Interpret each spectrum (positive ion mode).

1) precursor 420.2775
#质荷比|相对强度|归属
81.0702|5|C6H9+
83.0860|3|C6H11+
93.0700|4|C7H9+
95.0493|3|
95.0859|6|C7H11+
97.0647|2|C6H9O+
105.0701|3|
107.0854|3|C8H11+
109.0651|2|C7H9O+
109.1014|8|C8H13+
111.0441|3|
119.0858|4|
121.1013|4|C9H13+
123.1171|3|C9H15+
129.0549|2|
131.0857|2|
133.1012|3|
135.1174|3|C10H15+
138.0221|46|C3H8NO3S+
149.0966|6|
156.0327|100|C3H10NO4S+
157.1017|2|
159.1173|2|
202.1159|2|
357.2435|2|
420.2792|4|C21H42NO5S+ (precursor)
-> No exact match. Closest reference: FA 18:1 amide of taurine ([M+H]+ 390.2673), shifted by +30.0106 (+CH2O). (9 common, 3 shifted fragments) Ion C21H42NO5S+, neutral C21H41NO5S. The link is tentative. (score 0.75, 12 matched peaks). It comes off at 10.6 min.

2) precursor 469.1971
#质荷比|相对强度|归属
81.0702|2|
83.0494|2|
89.0598|2|
95.0493|3|
95.0857|3|
99.0442|5|C5H7O2+
107.0856|4|
109.0647|3|
109.1010|2|
119.0853|3|
121.1012|2|
123.0805|2|
133.1012|3|
135.0804|2|
149.0967|2|
151.0753|2|
266.0816|2|
268.0977|3|
270.0765|23|C15H12NO4+
284.0920|53|C16H14NO4+
296.0924|8|C17H14NO4+
298.1079|3|
300.1238|5|C17H18NO4+
312.0870|30|C17H14NO5+
326.1028|100|C18H16NO5+
344.1134|75|C18H18NO6+
388.1811|2|
419.1608|5|C24H23N2O5+
423.1931|3|
434.1820|3|
437.1731|3|
451.1825|3|
455.1806|3|
-> The ion is C25H29N2O7+. (p = 0.94). It comes off at 7.0 min.

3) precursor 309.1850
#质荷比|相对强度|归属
81.0700|17|C6H9+
83.0859|10|C6H11+
93.0702|13|C7H9+
95.0491|14|C6H7O+
95.0856|21|C7H11+
97.1013|7|C7H13+
105.0698|9|C8H9+
107.0856|14|C8H11+
109.1013|19|C8H13+
119.0856|13|C9H11+
121.1013|16|C9H13+
123.0808|8|C8H11O+
123.1170|17|C9H15+
133.0649|100|C9H9O+
133.1013|31|C10H13+
135.1172|12|C10H15+
147.0808|7|C10H11O+
147.1170|8|C11H15+
149.1328|12|C11H17+
157.1014|24|C12H13+
161.0964|7|C11H13O+
161.1329|8|C12H17+
163.1479|10|C12H19+
175.0754|27|C11H11O2+
177.1642|6|C13H21+
189.1636|7|C14H21+
203.1791|6|
209.1534|7|C13H21O2+
235.1122|51|C17H15O+
253.1226|35|C17H17O2+
259.2418|14|
263.1797|63|C20H23+
277.2143|14|
291.1750|32|C21H23O+
292.1284|8|
309.1856|68|C21H25O2+ (precursor)
-> The ion is C21H25O2+. (p = 0.98). It comes off at 10.8 min.

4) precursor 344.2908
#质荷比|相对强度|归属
81.0700|4|
84.0809|3|
85.0649|4|
86.0602|2|
95.0856|9|C7H11+
102.0914|21|C5H12NO+
107.0856|2|
113.0709|5|C5H9N2O+
114.0550|4|C5H8NO2+
152.1434|4|
154.1591|30|C10H20N+
163.1117|3|
180.1383|13|C11H18NO+
197.1649|90|C11H21N2O+
198.1488|14|C11H20NO2+
215.1756|33|C11H23N2O2+
225.1962|5|C13H25N2O+
263.1638|2|
281.2225|57|C16H29N2O2+
291.1590|3|
299.2331|100|C16H31N2O3+
309.1697|4|
326.2803|2|
344.2927|4|C18H38N3O3+ (precursor)
-> Ion formula probably C18H38N3O3+. (p = 0.77). It comes off at 7.5 min.

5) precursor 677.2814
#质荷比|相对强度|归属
89.0598|5|
108.0806|6|C7H10N+
120.0442|5|C7H6NO+
122.0966|14|C8H12N+
150.0913|50|C9H12NO+
178.0499|33|C9H8NO3+
188.0343|100|C10H6NO3+
196.0604|19|C9H10NO4+
206.0453|11|C10H8NO4+
243.1135|21|C14H15N2O2+
257.1287|5|C15H17N2O2+
267.1119|5|
269.1282|5|C16H17N2O2+
285.1232|20|C16H17N2O3+
287.1025|10|C15H15N2O4+
287.1389|21|C16H19N2O3+
297.1244|11|C17H17N2O3+
303.1343|55|C16H19N2O4+
315.1344|34|C17H19N2O4+
325.1180|25|C18H17N2O4+
333.1445|5|C17H21N2O5+
402.1440|6|C23H20N3O4+
430.1390|7|C24H20N3O5+
448.1482|4|
472.1512|4|C26H22N3O6+
486.1624|7|
490.1590|5|
522.1862|9|C27H28N3O8+
524.2034|4|
525.2124|6|
567.2226|7|
627.2448|9|C34H35N4O8+
631.2759|4|
645.2519|6|
659.2721|42|C35H39N4O9+
677.2801|55|C35H41N4O10+ (precursor)
-> Ion C35H41N4O10+, likely [M+H]+ of C35H40N4O10; structure open. Likely class: Tetrapyrroles and derivatives. (p = 0.96). It comes off at 7.7 min.

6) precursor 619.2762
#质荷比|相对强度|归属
79.0546|8|C6H7+
83.0496|8|C5H7O+
89.0597|30|
93.0704|10|C7H9+
95.0493|9|C6H7O+
95.0857|11|C7H11+
99.0445|12|C5H7O2+
105.0703|10|C8H9+
107.0857|9|C8H11+
109.0651|13|C7H9O+
109.1017|8|C8H13+
115.0761|14|C6H11O2+
120.0813|9|C8H10N+
121.1017|10|C9H13+
123.0806|10|C8H11O+
133.0863|17|
133.1016|9|C10H13+
135.0809|11|C9H11O+
145.1016|9|C11H13+
148.0763|8|C9H10NO+
151.0763|9|C9H11O2+
159.0809|9|C11H11O+
159.1169|8|C12H15+
257.1670|19|
265.1332|19|C17H17N2O+
283.1435|40|C17H19N2O2+
430.1796|11|C30H24NO2+
436.1880|19|C24H26N3O5+
448.1879|100|C25H26N3O5+
454.1983|11|C24H28N3O6+
466.1973|95|C25H28N3O6+
555.2612|10|C32H35N4O5+
565.2430|11|C30H35N3O8+•
583.2529|32|
601.2615|30|
619.2739|26|C33H39N4O8+ (precursor)
-> Ion C33H39N4O8+, likely [M+H]+ of C33H38N4O8; structure open. Likely class: Tetrapyrroles and derivatives. (p = 0.90). It comes off at 7.6 min.

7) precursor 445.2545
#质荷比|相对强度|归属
81.0700|7|C6H9+
84.0809|31|C5H10N+
93.0699|5|C7H9+
95.0492|5|C6H7O+
95.0855|4|C7H11+
105.0701|4|C8H9+
107.0856|5|C8H11+
109.0647|5|C7H9O+
109.1013|5|C8H13+
110.0965|58|C7H12N+
119.0855|5|C9H11+
121.1012|5|C9H13+
123.0806|4|
123.1169|4|
127.1229|4|C7H15N2+
130.0864|7|C6H12NO2+
133.1011|5|C10H13+
136.0755|7|C8H10NO+
149.0965|4|C10H13O+
154.0863|68|C8H12NO2+
157.1010|3|
159.1171|4|
161.0004|4|
173.0964|4|
173.1286|20|C8H17N2O2+
196.0968|18|C10H14NO3+
199.1100|4|
213.1239|13|C10H17N2O3+
214.1075|100|C10H16NO4+
259.1288|15|C11H19N2O5+
341.2438|11|C18H33N2O4+
359.2542|38|C18H35N2O5+
367.2235|13|C19H31N2O5+
385.2343|12|C19H33N2O6+
399.2521|8|
409.2412|4|
-> Ion C21H37N2O8+, likely [M+H]+ of C21H36N2O8; structure open. (p = 0.95). It comes off at 6.9 min.

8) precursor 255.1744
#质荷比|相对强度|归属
81.0701|13|C6H9+
83.0858|12|C6H11+
91.0543|22|C7H7+
93.0700|23|C7H9+
95.0492|19|C6H7O+
95.0856|27|C7H11+
105.0335|100|C7H5O+
107.0856|23|C8H11+
109.1012|19|C8H13+
115.0543|18|C9H7+
119.0857|11|C9H11+
121.1013|31|C9H13+
131.0855|15|C10H11+
135.0805|21|C9H11O+
135.1169|23|C10H15+
149.0962|17|C10H13O+
159.0807|24|C11H11O+
167.1066|11|
171.1169|11|C13H15+
177.1638|13|
179.1435|18|C12H19O+
181.1227|28|
194.1091|19|C15H14+•
195.1169|11|C15H15+
197.1326|43|C15H17+
199.0755|11|
199.0964|22|
209.1329|49|C16H17+
211.1484|18|C16H19+
213.1637|24|C16H21+
222.1043|32|
227.1432|29|C16H19O+
237.1285|41|
237.1639|13|C18H21+
237.1853|26|
255.1757|76|C18H23O+ (precursor)
-> The ion is C18H23O+. (p = 0.99). It comes off at 10.0 min.

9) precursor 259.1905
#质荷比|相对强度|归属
81.0700|2|
83.0493|13|C5H7O+
93.0701|2|
95.0855|3|
101.0598|88|C5H9O2+
105.0700|3|
107.0856|2|
111.0442|79|C6H7O2+
119.0859|3|
129.0547|100|C6H9O3+
131.0856|5|C10H11+
133.1014|3|
143.0856|4|
145.1014|4|
147.0653|86|C6H11O4+
157.1015|5|C12H13+
159.0807|2|
159.1169|3|
161.0962|2|
171.1169|6|C13H15+
173.0964|2|
173.1329|2|
175.1118|3|
181.1011|2|
185.0966|2|
185.1323|2|
199.1120|6|
199.1482|6|
201.1277|2|
203.1064|3|
213.1283|3|
213.1635|5|
217.1589|3|
241.1222|2|
241.1589|14|
-> Ion C14H27O4+, likely [M+H]+ of C14H26O4; structure open. (p = 1.00). It comes off at 10.2 min.

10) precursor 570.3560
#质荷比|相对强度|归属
86.0966|20|C5H12N+
101.0598|9|C5H9O2+
104.1070|81|C5H14NO+
124.9999|9|C2H6O4P+
184.0734|100|C5H15NO4P+
552.3445|6|C30H51NO6P+
570.3568|13|C30H53NO7P+ (precursor)
-> lysophosphatidylcholine; LPC 22:5; C30H52NO7P; [M+H]+. It comes off at 10.2 min.

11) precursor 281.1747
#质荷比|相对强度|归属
79.0553|5|
81.0710|16|
83.0866|8|C6H11+
87.0442|12|C4H7O2+
91.0544|5|
93.0699|7|C7H9+
95.0856|19|C7H11+
97.1014|5|C7H13+
105.0700|8|C8H9+
107.0855|8|C8H11+
109.1012|15|C8H13+
111.0806|5|C7H11O+
112.9999|8|
115.0391|8|
119.0856|11|C9H11+
121.1011|11|C9H13+
123.1169|8|C9H15+
133.1013|12|C10H13+
135.1169|6|C10H15+
143.0856|6|C11H11+
145.1013|6|C11H13+
147.1169|6|C11H15+
157.1014|5|
161.0963|31|C11H13O+
161.1325|5|C12H17+
167.1431|25|
169.1014|5|
171.1168|7|C13H15+
193.1223|25|C12H17O2+
197.1325|6|
205.1225|12|C13H17O2+
221.1330|5|
235.1695|99|C15H23O2+
246.2301|9|
263.1641|100|C16H23O3+
264.2404|8|
-> Level 3: related to the [M+H]+ ion of Valerenic acid, CC(=CC1CCC(C)C2CCC(C)=C12)C(=O)O, with +CH2O2 (+46.0055 Da). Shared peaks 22, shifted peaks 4. So [M+H]+ of C16H24O4. Treat the relationship as a lead only. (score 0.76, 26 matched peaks). It comes off at 10.1 min.

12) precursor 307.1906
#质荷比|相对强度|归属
81.0701|14|C6H9+
85.0650|7|
93.0699|10|C7H9+
95.0856|14|C7H11+
105.0701|7|C8H9+
107.0856|11|C8H11+
109.0648|10|C7H9O+
109.1013|15|C8H13+
119.0855|9|C9H11+
121.1012|12|C9H13+
123.0805|7|C8H11O+
123.1167|6|
133.1012|8|C10H13+
135.0806|9|C9H11O+
135.1165|7|C10H15+
137.0964|6|C9H13O+
145.1013|10|C11H13+
149.0960|6|C10H13O+
149.1326|5|C11H17+
151.0755|10|C9H11O2+
151.1118|5|C10H15O+
159.1170|8|C12H15+
165.0918|6|C10H13O2+
173.1326|7|
191.1067|14|C12H15O2+
193.1224|8|C12H17O2+
205.1225|23|C13H17O2+
207.1355|5|
233.1538|100|C15H21O2+
243.2108|9|
261.1853|17|C17H25O2+
265.1588|9|
271.2059|8|
289.1805|20|C18H25O3+
289.2162|20|
307.1904|15|C18H27O4+ (precursor)
-> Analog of 3a-hydroxy-3,5a,9-trimethyl-2H,3H,3aH,4H,5H,5aH,6H,7H,8H,9bH-naphtho[1,2-b]furan-2-one (CC1=C2C3OC(=O)C(C)C3(O)CCC2(C)CCC1); mass difference +56.0262, +C3H4O. (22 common, 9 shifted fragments) That gives C18H26O4 ([M+H]+). Treat the relationship as a lead only. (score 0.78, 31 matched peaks). It comes off at 10.3 min.

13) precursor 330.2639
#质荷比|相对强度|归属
75.0443|4|
76.0396|100|C2H6NO2+
79.0545|6|C6H7+
81.0701|24|C6H9+
83.0857|17|C6H11+
93.0701|11|C7H9+
95.0856|21|C7H11+
96.0891|3|
97.0649|6|C6H9O+
97.1013|16|C7H13+
105.0701|3|
107.0857|9|C8H11+
109.1013|15|C8H13+
111.0807|3|C7H11O+
111.1168|6|C8H15+
119.0856|5|
121.1013|23|C9H13+
123.1169|8|C9H15+
133.1015|6|
135.1169|18|C10H15+
137.1326|6|C10H17+
147.1170|4|
149.1325|8|C11H17+
151.1120|3|
161.1326|4|
163.1480|4|C12H19+
219.2109|13|C16H27+
237.2216|12|C16H29O+
245.2269|7|
263.2370|6|
266.2479|3|C17H32NO+
280.2639|5|
285.1315|3|
285.1853|3|
298.1530|12|
312.2551|30|
-> Tentative: 3-hydroxyhexadecanoyl glycine (C18H35NO4, [M+H]+), CCCCCCCCCCCCCC(O)CC(=O)NCC(=O)O, or a close isomer. Branching and double-bond position are not determined by this spectrum. Belongs to Organic acids and derivatives / Carboxylic acids and derivatives. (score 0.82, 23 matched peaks). It comes off at 10.5 min.

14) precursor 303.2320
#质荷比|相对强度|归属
81.0701|51|C6H9+
83.0856|22|C6H11+
93.0699|30|C7H9+
95.0856|86|C7H11+
105.0700|22|C8H9+
107.0856|41|C8H11+
109.1013|51|C8H13+
119.0856|34|C9H11+
121.0649|42|C8H9O+
121.1012|26|C9H13+
123.0806|21|C8H11O+
123.1168|24|C9H15+
125.0961|20|C8H13O+
131.0855|22|C10H11+
133.1012|27|C10H13+
135.0806|41|C9H11O+
135.1168|21|C10H15+
137.1325|25|C10H17+
145.1014|35|C11H13+
147.0805|93|C10H11O+
147.1168|21|C11H15+
149.0962|30|C10H13O+
157.1012|21|C12H13+
159.1170|24|C12H15+
161.0963|25|C11H13O+
171.1169|26|C13H15+
173.1325|20|C13H17+
175.1120|24|C12H15O+
243.1381|21|
257.1535|22|
261.1490|32|
267.2110|26|C20H27+
285.1493|37|
285.1859|35|
285.2217|77|C20H29O+
303.2325|100|C20H31O2+ (precursor)
-> The ion is C20H31O2+. (p = 0.99). It comes off at 9.1 min.

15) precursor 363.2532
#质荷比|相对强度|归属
79.0545|7|C6H7+
81.0701|13|C6H9+
83.0856|6|C6H11+
85.0649|6|
93.0699|14|C7H9+
95.0856|13|C7H11+
97.0649|11|C6H9O+
105.0700|6|C8H9+
107.0856|18|C8H11+
109.0651|5|C7H9O+
109.1014|9|C8H13+
111.0805|5|
119.0856|7|C9H11+
120.1020|5|
121.1007|8|C9H13+
133.1010|7|C10H13+
135.0804|5|C9H11O+
135.1169|28|C10H15+
145.1015|7|C11H13+
147.1169|8|C11H15+
149.0965|7|C10H13O+
153.1275|13|C10H17O+
159.1171|5|C12H15+
163.0754|8|C10H11O2+
163.1119|7|C11H15O+
165.1276|10|C11H17O+
175.1120|6|C12H15O+
177.1277|11|C12H17O+
191.1067|61|C12H15O2+
203.1432|18|C14H19O+
217.1432|15|
261.1853|5|
289.2167|5|
317.2476|14|C21H33O2+
345.2430|100|C22H33O3+
363.2512|12|C22H35O4+ (precursor)
-> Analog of 6-Oxocativic acid (CC1=CC(=O)C2C(C)(C)CCCC2(C)C1CCC(C)CC(=O)O); mass difference +42.0106, +C2H2O. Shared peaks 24, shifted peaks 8. So [M+H]+ of C22H34O4. Treat the relationship as a lead only. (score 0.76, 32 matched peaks). It comes off at 10.3 min.

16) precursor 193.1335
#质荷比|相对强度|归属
79.0546|2|
81.0701|4|
91.0543|6|C7H7+
93.0699|5|C7H9+
95.0492|3|
95.0856|3|
100.0757|100|C5H10NO+
105.0700|10|C8H9+
107.0855|5|C8H11+
109.0648|4|C7H9O+
109.1015|2|
119.0493|5|C8H7O+
119.0856|11|C9H11+
120.0445|6|C7H6NO+
120.0527|6|
121.1010|2|
123.0805|4|
131.0857|2|
133.0649|4|
133.1012|21|C10H13+
135.0805|6|C9H11O+
135.1168|2|
137.0598|3|
147.0805|8|C10H11O+
147.1170|13|
151.0756|4|
151.1117|5|C10H15O+
157.1015|2|
165.0908|3|
165.1274|5|
175.0754|16|
175.1117|10|
193.1342|60|C11H17N2O+ (precursor)
-> Ion C11H17N2O+, likely [M+H]+ of C11H16N2O; structure open. (p = 0.92). It comes off at 6.8 min.

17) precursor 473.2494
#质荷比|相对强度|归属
81.0700|2|
99.0441|5|C5H7O2+
109.0650|2|
173.0810|4|
224.1283|100|C12H18NO3+
252.1233|27|C13H18NO4+
366.1915|12|C19H28NO6+
456.2231|13|C22H34NO9+
-> Formula only (level 4): ion C22H37N2O9+; adduct uncertain. It comes off at 8.2 min.

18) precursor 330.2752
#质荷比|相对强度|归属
81.0700|4|
86.0601|3|
88.0758|23|C4H10NO+
95.0856|8|C7H11+
113.0709|6|C5H9N2O+
114.0550|5|C5H8NO2+
152.1434|3|
154.1591|31|C10H20N+
162.0914|4|C10H12NO+
163.1118|3|
180.1384|16|C11H18NO+
197.1649|98|C11H21N2O+
198.1489|19|C11H20NO2+
215.1756|27|C11H23N2O2+
225.1961|6|C13H25N2O+
235.1325|2|
241.2275|2|
249.1490|3|
266.1760|3|
267.2068|61|C15H27N2O2+
277.1434|3|
285.2174|100|C15H29N2O3+
295.1549|5|
312.1596|4|
313.1645|2|
330.2760|5|C17H36N3O3+ (precursor)
-> Ion formula probably C17H36N3O3+. This ion alone may not settle the call. (p = 0.64). It comes off at 6.7 min.

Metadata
Source given for the study: environmental samples
Mass spectrometer: Q Exactive
Study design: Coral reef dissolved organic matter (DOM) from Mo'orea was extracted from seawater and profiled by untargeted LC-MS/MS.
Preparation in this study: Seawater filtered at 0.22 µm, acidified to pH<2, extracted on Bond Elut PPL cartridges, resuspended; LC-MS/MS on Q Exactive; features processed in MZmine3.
Material: seawater DOM (PPL extract)
Setting: coral reef, Mo'orea
Method: Q Exactive LC-MS/MS, PPL extract
Study: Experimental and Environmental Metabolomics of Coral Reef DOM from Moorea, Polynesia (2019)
